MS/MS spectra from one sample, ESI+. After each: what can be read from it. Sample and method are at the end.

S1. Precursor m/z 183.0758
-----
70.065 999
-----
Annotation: Ion formula C8H11N2O3+; adduct and structure open. Retention time: 4.4 min. CE 35.
Annotated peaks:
- 70.065: C4H8N+ loss of C4H3NO3

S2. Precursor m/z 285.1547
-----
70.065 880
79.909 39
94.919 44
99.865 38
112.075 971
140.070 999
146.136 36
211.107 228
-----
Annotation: C12H21N4O4+; most likely C12H20N4O4 as [M+H]+. No structure assigned. Retention time: 4.4 min. CE 35.
Annotated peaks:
- 70.065: C4H8N+
- 112.075: C6H10NO+ loss of C6H11N3O3
- 140.070: C7H10NO2+ loss of C5H11N3O2
- 211.107: C10H15N2O3+ loss of C2H6N2O
Candidates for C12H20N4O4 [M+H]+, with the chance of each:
- CC(=O)N1CCCC1C(=O)NC(C)C(=O)NCC(N)=O (in silico) 0.23
- not listed 0.77

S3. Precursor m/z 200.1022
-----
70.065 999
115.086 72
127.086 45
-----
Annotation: C8H14N3O3+; most likely C8H13N3O3 as [M+H]+. No structure assigned. Class: Carboxylic acids and derivatives. Retention time: 4.5 min. CE 35.
Annotated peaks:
- 70.065: C4H8N+ loss of C4H6N2O3
- 115.086: C5H11N2O+ loss of C3H3NO2
- 127.086: C6H11N2O+ loss of C2H3NO2
Candidates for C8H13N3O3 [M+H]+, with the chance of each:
- 1-(2-formamidoacetyl)pyrrolidine-2-carboxamide, NC(=O)C1CCCN1C(=O)CNC=O 0.42
- not listed 0.58

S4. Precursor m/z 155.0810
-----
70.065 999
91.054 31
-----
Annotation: Ion formula C7H11N2O2+; adduct and structure open. May be an in-source fragment. Retention time: 4.5 min. CE 35.
Annotated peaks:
- 70.065: C4H8N+ loss of C3H3NO2

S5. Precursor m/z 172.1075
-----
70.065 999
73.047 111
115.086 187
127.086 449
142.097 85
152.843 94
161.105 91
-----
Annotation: C7H14N3O2+; most likely C7H13N3O2 as [M+H]+. No structure assigned. Class: Carboxylic acids and derivatives. Retention time: 4.5 min. CE 35.
Annotated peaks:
- 70.065: C4H8N+ loss of C3H6N2O2
- 115.086: C5H11N2O+ loss of C2H3NO
- 127.086: C6H11N2O+ loss of CH3NO
- 142.097: C6H12N3O+ loss of CH2O
Candidates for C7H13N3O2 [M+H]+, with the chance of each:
- 1-(2-aminoacetyl)pyrrolidine-2-carboxamide, NCC(=O)N1CCCC1C(N)=O 0.25
- N-(2-aminoacetyl)pyrrolidine-2-carboxamide, NCC(=O)NC(=O)C1CCCN1 0.03
- not listed 0.72

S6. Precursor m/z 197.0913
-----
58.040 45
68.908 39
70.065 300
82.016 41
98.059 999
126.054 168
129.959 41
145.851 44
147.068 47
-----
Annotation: Ion formula C9H13N2O3+; adduct and structure open. Retention time: 4.5 min. CE 35.
Annotated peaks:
- 70.065: C4H8N+ loss of C5H5NO3
- 98.059: C5H8NO+ loss of C4H5NO2
- 126.054: C6H8NO2+ loss of C3H5NO

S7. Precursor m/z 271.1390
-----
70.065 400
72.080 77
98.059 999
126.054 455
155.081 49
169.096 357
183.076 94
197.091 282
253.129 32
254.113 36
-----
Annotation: C11H19N4O4+; most likely C11H18N4O4 as [M+H]+. No structure assigned. Class: Carboxylic acids and derivatives. Retention time: 4.5 min. CE 35.
Annotated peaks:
- 70.065: C4H8N+
- 72.080: C4H10N+ loss of C7H9N3O4
- 98.059: C5H8NO+ loss of C6H11N3O3
- 126.054: C6H8NO2+ loss of C5H11N3O2
- 155.081: C7H11N2O2+ loss of C4H8N2O2
- 169.096: C8H13N2O2+ loss of C3H6N2O2
- 183.076: C8H11N2O3+ loss of C3H8N2O
- 197.091: C9H13N2O3+ loss of C2H6N2O
Candidates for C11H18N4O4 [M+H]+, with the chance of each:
- CC(NC(=O)C1CCCN1C=O)C(=O)NCC(N)=O (in silico) 0.15
- not listed 0.85

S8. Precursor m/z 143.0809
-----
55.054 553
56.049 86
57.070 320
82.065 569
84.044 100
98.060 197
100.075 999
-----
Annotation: Ion formula C6H11N2O2+; adduct and structure open. Retention time: 4.5 min. CE 35.
Annotated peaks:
- 55.054: C4H7+ loss of C2H4N2O2
- 56.049: C3H6N+ loss of C3H5NO2
- 57.070: C4H9+ loss of C2H2N2O2
- 82.065: C5H8N+ loss of CH3NO2
- 84.044: C4H6NO+ loss of C2H5NO
- 98.060: C5H8NO+ loss of CH3NO
- 100.075: C5H10NO+ loss of HNCO

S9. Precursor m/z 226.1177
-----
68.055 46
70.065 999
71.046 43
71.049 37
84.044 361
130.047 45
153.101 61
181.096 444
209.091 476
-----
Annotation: C10H16N3O3+; most likely C10H15N3O3 as [M+H]+. No structure assigned. Retention time: 4.6 min. CE 35.
Annotated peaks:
- 70.065: C4H8N+ loss of C6H8N2O3
- 84.044: C4H6NO+ loss of C6H10N2O2
- 153.101: C8H13N2O+ loss of C2H3NO2
- 181.096: C9H13N2O2+ loss of CH3NO
- 209.091: C10H13N2O3+ loss of NH3
Candidates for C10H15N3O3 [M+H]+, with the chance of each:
- NC(=O)CCC1NC(=O)C2CCCN2C1=O (in silico) 0.20
- NC(=O)C1CCC(=O)N2CCCC2C(=O)N1 0.04
- NC(=O)C1CCCN1C(=O)C1CCC(=O)N1 0.03
- not listed 0.73

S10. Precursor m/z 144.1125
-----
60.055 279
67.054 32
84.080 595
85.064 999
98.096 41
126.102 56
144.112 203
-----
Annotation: C6H14N3O+; most likely C6H13N3O as [M+H]+. No structure assigned. Retention time: 4.6 min. CE 35.
Annotated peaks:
- 84.080: C5H10N+ loss of CH4N2O
- 85.064: C5H9O+ loss of CH5N3
- 126.102: C6H12N3+ loss of H2O
- 144.112: C6H14N3O+ precursor
Candidates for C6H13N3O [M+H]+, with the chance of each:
- 2-(4-oxopentyl)guanidine, CC(=O)CCCN=C(N)N 0.28
- not listed 0.72

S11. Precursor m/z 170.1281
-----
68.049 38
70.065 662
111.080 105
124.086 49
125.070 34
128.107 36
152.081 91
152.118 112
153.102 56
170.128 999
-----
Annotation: Ion formula C8H16N3O+; adduct and structure open. Retention time: 4.7 min. CE 35.
Annotated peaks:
- 68.049: C4H6N+ loss of C4H10N2O
- 70.065: C4H8N+ loss of C4H8N2O
- 111.080: C7H11O+ loss of CH5N3
- 124.086: C6H10N3+ loss of C2H6O
- 125.070: C6H9N2O+ loss of C2H7N
- 128.107: C7H14NO+ loss of CH2N2
- 152.118: C8H14N3+ loss of H2O
- 153.102: C8H13N2O+ loss of NH3
- 170.128: C8H16N3O+ precursor

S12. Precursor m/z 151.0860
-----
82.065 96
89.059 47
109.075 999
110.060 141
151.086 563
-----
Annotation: C8H11N2O+; most likely C8H10N2O as [M+H]+. No structure assigned. Retention time: 4.7 min. CE 35.
Annotated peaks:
- 82.065: C5H8N+ loss of C3H3NO
- 109.075: C6H9N2+ loss of C2H2O
- 110.060: C6H8NO+ loss of C2H3N
- 151.086: C8H11N2O+ precursor

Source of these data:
Source: Homo sapiens
MS platform: Obitrap ID-X Tribrid
Run details: decomposition stage: Skeletonised; material: tibial bone; clinical group: deceased body donor; time: 834 days post-mortem; method: HILIC, positive ESI, metabolomics
Project: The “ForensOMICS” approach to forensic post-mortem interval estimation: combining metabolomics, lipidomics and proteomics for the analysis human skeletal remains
